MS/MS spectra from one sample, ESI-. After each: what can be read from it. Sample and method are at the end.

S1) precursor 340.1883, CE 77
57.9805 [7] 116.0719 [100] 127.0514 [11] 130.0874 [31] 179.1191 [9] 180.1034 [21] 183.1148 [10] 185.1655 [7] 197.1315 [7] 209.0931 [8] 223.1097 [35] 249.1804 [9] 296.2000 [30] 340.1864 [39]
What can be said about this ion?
The ion is C16H26N3O5-. Elutes at 132 s.
Annotated peaks: 116.0719: C5H10NO2-; 127.0514: C5H7N2O2-; 130.0874: C6H12NO2-; 179.1191: C10H15N2O-; 180.1034: C10H14NO2-; 183.1148: C9H15N2O2-; 185.1655: C10H21N2O-; 209.0931: C10H13N2O3-; 223.1097: C11H15N2O3-; 340.1864: precursor

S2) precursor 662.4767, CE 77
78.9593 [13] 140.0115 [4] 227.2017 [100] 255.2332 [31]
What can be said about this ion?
PE 14:0_16:0, C35H70NO8P, [M-H]-; phosphatidylethanolamine by its class-specific fragments. Elutes at 132 s.
Annotated peaks: 78.9593: O3P-; 227.2017: C14H27O2-; 255.2332: C16H31O2-

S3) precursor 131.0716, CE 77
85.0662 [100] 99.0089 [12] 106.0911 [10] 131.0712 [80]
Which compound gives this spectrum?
The ion is C6H11O3-. Elutes at 132 s.
Annotated peaks: 85.0662: C5H9O-; 131.0712: precursor

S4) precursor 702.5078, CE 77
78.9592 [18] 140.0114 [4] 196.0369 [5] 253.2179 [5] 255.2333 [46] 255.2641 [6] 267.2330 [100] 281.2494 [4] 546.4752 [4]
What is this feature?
Fragments are those of a phosphatidylethanolamine. Mass fits PE 16:0_17:1, C38H74NO8P, as [M-H]-. Elutes at 132 s.
Annotated peaks: 78.9592: O3P-; 140.0114: C2H7NO4P-; 253.2179: C16H29O2-; 255.2333: C16H31O2-; 267.2330: C17H31O2-

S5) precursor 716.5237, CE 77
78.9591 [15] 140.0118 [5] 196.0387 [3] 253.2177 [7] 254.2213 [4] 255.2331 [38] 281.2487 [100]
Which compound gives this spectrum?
Head-group and chain ions give phosphatidylethanolamine: PE 16:0_18:1, C39H76NO8P, [M-H]-. Elutes at 134 s.
Annotated peaks: 78.9591: O3P-; 140.0118: C2H7NO4P-; 253.2177: C16H29O2-; 255.2331: C16H31O2-; 281.2487: C18H33O2-

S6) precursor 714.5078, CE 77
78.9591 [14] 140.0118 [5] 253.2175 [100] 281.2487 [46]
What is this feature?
Lipid: PE 16:1_18:1 (C39H74NO8P, [M-H]-). Double-bond positions are not determined. Elutes at 134 s.
Annotated peaks: 78.9591: O3P-; 140.0118: C2H7NO4P-; 253.2175: C16H29O2-; 281.2487: C18H33O2-

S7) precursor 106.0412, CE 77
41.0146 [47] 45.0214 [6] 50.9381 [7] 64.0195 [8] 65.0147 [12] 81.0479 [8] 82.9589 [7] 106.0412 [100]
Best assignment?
The ion is C5H4N3-. May be an in-source fragment. Elutes at 135 s.
Annotated peaks: 64.0195: C4H2N-; 65.0147: C3HN2-; 106.0412: precursor

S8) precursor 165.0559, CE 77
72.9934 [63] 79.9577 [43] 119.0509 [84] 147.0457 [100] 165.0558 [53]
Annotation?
The ion is C9H9O3-. Likely class: Phenylpropanoic acids. Elutes at 135 s.
Annotated peaks: 72.9934: C2HO3-; 119.0509: C8H7O-; 147.0457: C9H7O2-; 165.0558: precursor

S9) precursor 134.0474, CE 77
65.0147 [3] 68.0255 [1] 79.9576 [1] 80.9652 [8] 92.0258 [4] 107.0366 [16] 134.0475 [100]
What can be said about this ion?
Adenine, Nc1nc[nH]c2ncnc1-2; C5H5N5, [M-H]-. No standard was run. Elutes at 135 s.
Chance of each structure for C5H5N5 [M-H]-: Adenine, Nc1nc[nH]c2ncnc1-2 91%; none of these 9%
Annotated peaks: 65.0147: C3HN2-; 92.0258: C4H2N3-; 107.0366: C4H3N4-; 134.0475: precursor

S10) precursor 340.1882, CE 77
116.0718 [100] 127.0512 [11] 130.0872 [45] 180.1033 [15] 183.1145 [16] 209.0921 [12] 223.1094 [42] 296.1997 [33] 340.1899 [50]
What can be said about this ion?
The ion is C16H26N3O5-. Elutes at 135 s.
Annotated peaks: 116.0718: C5H10NO2-; 127.0512: C5H7N2O2-; 130.0872: C6H12NO2-; 180.1033: C10H14NO2-; 183.1145: C9H15N2O2-; 223.1094: C11H15N2O3-; 340.1899: precursor

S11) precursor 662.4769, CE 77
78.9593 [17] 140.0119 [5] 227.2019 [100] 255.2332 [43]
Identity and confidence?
C35H69NO8P-; most likely C35H70NO8P as [M-H]-. No structure assigned. Likely class: Glycerophospholipids. Elutes at 136 s.
Annotated peaks: 78.9593: O3P-; 140.0119: C2H7NO4P-; 227.2019: C14H27O2-; 255.2332: C16H31O2-

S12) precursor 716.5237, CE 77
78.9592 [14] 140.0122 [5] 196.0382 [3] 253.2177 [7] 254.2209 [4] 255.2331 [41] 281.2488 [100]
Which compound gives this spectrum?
Head-group and chain ions give phosphatidylethanolamine: PE 16:0_18:1, C39H76NO8P, [M-H]-. Elutes at 137 s.
Annotated peaks: 78.9592: O3P-; 140.0122: C2H7NO4P-; 253.2177: C16H29O2-; 255.2331: C16H31O2-; 281.2488: C18H33O2-

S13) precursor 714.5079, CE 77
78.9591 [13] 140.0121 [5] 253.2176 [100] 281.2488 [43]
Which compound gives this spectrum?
Head-group and chain ions give phosphatidylethanolamine: PE 16:1_18:1, C39H74NO8P, [M-H]-. Elutes at 138 s.
Annotated peaks: 78.9591: O3P-; 140.0121: C2H7NO4P-; 253.2176: C16H29O2-; 281.2488: C18H33O2-

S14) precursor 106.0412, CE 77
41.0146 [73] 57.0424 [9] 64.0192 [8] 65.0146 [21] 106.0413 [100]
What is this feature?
The ion is C5H4N3-. May be an in-source fragment. Elutes at 139 s.
Annotated peaks: 64.0192: C4H2N-; 65.0146: C3HN2-; 106.0413: precursor

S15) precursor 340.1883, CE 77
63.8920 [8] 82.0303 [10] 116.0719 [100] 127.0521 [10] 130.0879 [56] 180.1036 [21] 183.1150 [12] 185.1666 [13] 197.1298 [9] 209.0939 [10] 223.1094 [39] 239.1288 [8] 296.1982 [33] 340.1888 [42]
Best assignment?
The ion is C16H26N3O5-. Elutes at 139 s.
Annotated peaks: 82.0303: C4H4NO-; 116.0719: C5H10NO2-; 127.0521: C5H7N2O2-; 130.0879: C6H12NO2-; 180.1036: C10H14NO2-; 183.1150: C9H15N2O2-; 185.1666: C10H21N2O-; 197.1298: C10H17N2O2-; 209.0939: C10H13N2O3-; 223.1094: C11H15N2O3-; 239.1288: C13H19O4-; 296.1982: C15H26N3O3-; 340.1888: precursor

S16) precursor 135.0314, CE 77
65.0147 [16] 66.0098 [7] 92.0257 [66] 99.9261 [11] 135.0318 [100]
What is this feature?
The ion is C5H3N4O-. Elutes at 140 s.
Annotated peaks: 65.0147: C3HN2-; 92.0257: C4H2N3-; 135.0318: precursor

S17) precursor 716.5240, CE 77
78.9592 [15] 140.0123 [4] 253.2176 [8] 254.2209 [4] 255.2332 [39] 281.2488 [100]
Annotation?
Level 3: PE 16:0_18:1 | C39H76NO8P | [M-H]-. Elutes at 141 s.
Annotated peaks: 78.9592: O3P-; 140.0123: C2H7NO4P-; 253.2176: C16H29O2-; 255.2332: C16H31O2-; 281.2488: C18H33O2-

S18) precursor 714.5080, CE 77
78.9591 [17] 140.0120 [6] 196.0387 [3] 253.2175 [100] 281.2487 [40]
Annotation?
PE 16:1_18:1, C39H74NO8P, [M-H]-; phosphatidylethanolamine by its class-specific fragments. Double-bond positions are not determined. Elutes at 142 s.
Annotated peaks: 78.9591: O3P-; 140.0120: C2H7NO4P-; 253.2175: C16H29O2-; 281.2487: C18H33O2-

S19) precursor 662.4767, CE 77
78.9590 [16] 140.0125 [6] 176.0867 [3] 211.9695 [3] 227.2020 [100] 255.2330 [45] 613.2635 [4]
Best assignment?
Level 3: PE 14:0_16:0 | C35H70NO8P | [M-H]-. Elutes at 142 s.
Annotated peaks: 78.9590: O3P-; 140.0125: C2H7NO4P-; 227.2020: C14H27O2-; 255.2330: C16H31O2-

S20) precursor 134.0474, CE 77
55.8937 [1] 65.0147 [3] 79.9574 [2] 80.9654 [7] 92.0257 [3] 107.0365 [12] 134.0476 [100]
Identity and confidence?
Adenine, Nc1nc[nH]c2ncnc1-2; C5H5N5, [M-H]-. No standard was run. Elutes at 143 s.
Chance of each structure for C5H5N5 [M-H]-: Adenine, Nc1nc[nH]c2ncnc1-2 90%; none of these 10%
Annotated peaks: 65.0147: C3HN2-; 92.0257: C4H2N3-; 107.0365: C4H3N4-; 134.0476: precursor

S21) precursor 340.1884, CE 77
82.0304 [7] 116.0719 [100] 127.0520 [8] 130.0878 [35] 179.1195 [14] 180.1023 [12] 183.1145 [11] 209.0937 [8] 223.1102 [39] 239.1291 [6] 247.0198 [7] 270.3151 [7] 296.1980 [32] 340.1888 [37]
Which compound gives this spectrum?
The ion is C16H26N3O5-. Elutes at 143 s.
Annotated peaks: 82.0304: C4H4NO-; 116.0719: C5H10NO2-; 127.0520: C5H7N2O2-; 130.0878: C6H12NO2-; 179.1195: C10H15N2O-; 180.1023: C10H14NO2-; 183.1145: C9H15N2O2-; 209.0937: C10H13N2O3-; 239.1291: C13H19O4-; 296.1980: C15H26N3O3-; 340.1888: precursor

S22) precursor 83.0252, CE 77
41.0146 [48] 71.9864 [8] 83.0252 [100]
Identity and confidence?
The ion is C3H3N2O-. Elutes at 143 s.

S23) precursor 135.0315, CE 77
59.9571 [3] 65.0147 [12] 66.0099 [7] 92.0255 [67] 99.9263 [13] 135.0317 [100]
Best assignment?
The ion is C5H3N4O-. Elutes at 144 s.
Annotated peaks: 65.0147: C3HN2-; 92.0255: C4H2N3-; 135.0317: precursor

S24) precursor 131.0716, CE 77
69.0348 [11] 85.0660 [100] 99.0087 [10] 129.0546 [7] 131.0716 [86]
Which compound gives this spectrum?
The ion is C6H11O3-. Elutes at 144 s.
Annotated peaks: 69.0348: C4H5O-; 85.0660: C5H9O-; 131.0716: precursor

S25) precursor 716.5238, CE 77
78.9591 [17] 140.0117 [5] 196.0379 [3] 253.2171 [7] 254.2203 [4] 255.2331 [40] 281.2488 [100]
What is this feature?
Fragments are those of a phosphatidylethanolamine. Mass fits PE 16:0_18:1, C39H76NO8P, as [M-H]-. Elutes at 145 s.
Annotated peaks: 78.9591: O3P-; 140.0117: C2H7NO4P-; 253.2171: C16H29O2-; 255.2331: C16H31O2-; 281.2488: C18H33O2-

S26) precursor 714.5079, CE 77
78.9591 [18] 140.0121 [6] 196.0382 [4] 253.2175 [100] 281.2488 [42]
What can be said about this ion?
phosphatidylethanolamine; PE 16:1_18:1; C39H74NO8P; [M-H]-. Elutes at 145 s.
Annotated peaks: 78.9591: O3P-; 140.0121: C2H7NO4P-; 253.2175: C16H29O2-; 281.2488: C18H33O2-

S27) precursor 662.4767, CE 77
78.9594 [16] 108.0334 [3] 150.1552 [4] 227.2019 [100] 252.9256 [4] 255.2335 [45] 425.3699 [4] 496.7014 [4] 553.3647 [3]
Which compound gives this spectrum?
The ion is C35H69NO8P-. Elutes at 145 s.
Annotated peaks: 78.9594: O3P-; 227.2019: C14H27O2-; 255.2335: C16H31O2-

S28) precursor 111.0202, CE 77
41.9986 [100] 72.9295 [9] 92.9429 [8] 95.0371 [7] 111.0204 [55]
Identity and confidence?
The ion is C4H3N2O2-. Elutes at 146 s.
Annotated peaks: 41.9986: CNO-; 111.0204: precursor

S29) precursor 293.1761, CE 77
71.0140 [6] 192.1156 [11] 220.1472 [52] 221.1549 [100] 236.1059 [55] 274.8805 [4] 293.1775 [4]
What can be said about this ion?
No annotation. Elutes at 147 s.

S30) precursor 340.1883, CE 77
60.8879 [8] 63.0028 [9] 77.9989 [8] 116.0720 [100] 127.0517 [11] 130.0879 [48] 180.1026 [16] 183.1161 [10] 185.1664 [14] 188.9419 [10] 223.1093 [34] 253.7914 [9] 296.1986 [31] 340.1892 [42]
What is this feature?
The ion is C16H26N3O5-. Elutes at 147 s.
Annotated peaks: 77.9989: C4NO-; 116.0720: C5H10NO2-; 127.0517: C5H7N2O2-; 130.0879: C6H12NO2-; 180.1026: C10H14NO2-; 185.1664: C10H21N2O-; 223.1093: C11H15N2O3-; 296.1986: C15H26N3O3-; 340.1892: precursor

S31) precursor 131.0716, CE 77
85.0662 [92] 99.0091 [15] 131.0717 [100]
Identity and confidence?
The ion is C6H11O3-. Elutes at 147 s.
Annotated peaks: 85.0662: C5H9O-; 131.0717: precursor

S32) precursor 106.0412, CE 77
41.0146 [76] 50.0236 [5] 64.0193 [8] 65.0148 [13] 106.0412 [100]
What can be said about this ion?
C5H4N3-; most likely C5H5N3 as [M-H]-. No structure assigned. Elutes at 147 s.
Chance of each structure for C5H5N3 [M-H]-: 5-ethynyl-1H-imidazol-2-amine, C#Cc1cnc(N)[nH]1 11%; CC(CC#N)=NC#N (in silico) 4%; none of these 85%
Annotated peaks: 64.0193: C4H2N-; 65.0148: C3HN2-; 106.0412: precursor

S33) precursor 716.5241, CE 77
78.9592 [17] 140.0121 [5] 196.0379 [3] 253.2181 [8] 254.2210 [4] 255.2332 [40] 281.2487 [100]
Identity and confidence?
[M-H]- of PE 16:0_18:1, C39H76NO8P (rule-based lipid annotation). Elutes at 148 s.
Annotated peaks: 78.9592: O3P-; 140.0121: C2H7NO4P-; 253.2181: C16H29O2-; 255.2332: C16H31O2-; 281.2487: C18H33O2-

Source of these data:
Organism or sample type: Escherichia coli
Instrument: Thermo Orbitrap Exploris 240
Sample metadata: dose: 4x MIC; strain: clinical isolate; time: 2 h; material: bacterial cell pellet
Project: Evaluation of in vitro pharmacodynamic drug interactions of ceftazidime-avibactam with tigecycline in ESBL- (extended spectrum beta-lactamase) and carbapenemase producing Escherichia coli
